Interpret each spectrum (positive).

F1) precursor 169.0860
major, over 50% at m/z 109.065 [C7H9O+].
moderate, 15 to 50% at m/z 123.081 [C8H11O+]; 81.070 [C6H9+].
minor, up to 15% at m/z 111.044 [C6H7O2+]; 110.068; 79.054 [C6H7+].
Annotation: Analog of 4-hydroxy-3-methylbenzoic acid (Cc1cc(C(=O)O)ccc1O); mass difference +16.0313, +CH4. So [M+H]+ of C9H12O3. The formula is firmer than the structure. Retention time: 2.4 min.

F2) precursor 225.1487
major, over 50% at m/z 182.082; 164.071; 149.096 [C10H13O+]; 123.117 [C9H15+]; 123.081 [C8H11O+]; 85.028 [C4H5O2+].
moderate, 15 to 50% at m/z 207.138 [C13H19O2+]; 191.107 [C12H15O2+]; 167.107 [C10H15O2+]; 165.074; 133.101 [C10H13+]; 122.060; 121.101 [C9H13+]; 119.086 [C9H11+]; 109.065 [C7H9O+]; 107.086 [C8H11+]; 101.060 [C5H9O2+]; 99.044 [C5H7O2+]; 95.049 [C6H7O+]; 85.065 [C5H9O+]; 81.070 [C6H9+]; 71.049 [C4H7O+].
Annotation: Ion C13H21O3+, likely [M+H]+ of C13H20O3; structure open. Estimated probability 0.95. Retention time: 2.3 min.

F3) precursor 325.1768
major, over 50% at m/z 325.176 [C16H25N2O5+ precursor].
moderate, 15 to 50% at m/z 181.097 [C9H13N2O2+]; 140.071 [C7H10NO2+]; 130.087 [C6H12NO2+]; 112.076 [C6H10NO+]; 84.081 [C5H10N+].
minor, up to 15% at m/z 307.181; 307.165 [C16H23N2O4+]; 289.154 [C16H21N2O3+]; 225.123 [C11H17N2O3+]; 207.113 [C11H15N2O2+]; 182.101; 152.071 [C8H10NO2+]; 150.055 [C8H8NO2+]; 134.060 [C8H8NO+]; 116.071 [C5H10NO2+]; 101.060 [C5H9O2+]; 86.097 [C5H12N+]; 81.070 [C6H9+]; 72.081 [C4H10N+]; 70.065 [C4H8N+]; 55.055 [C4H7+].
Annotation: Composition C16H25N2O5+; not identified further. Estimated probability 0.93. Retention time: 2.4 min.
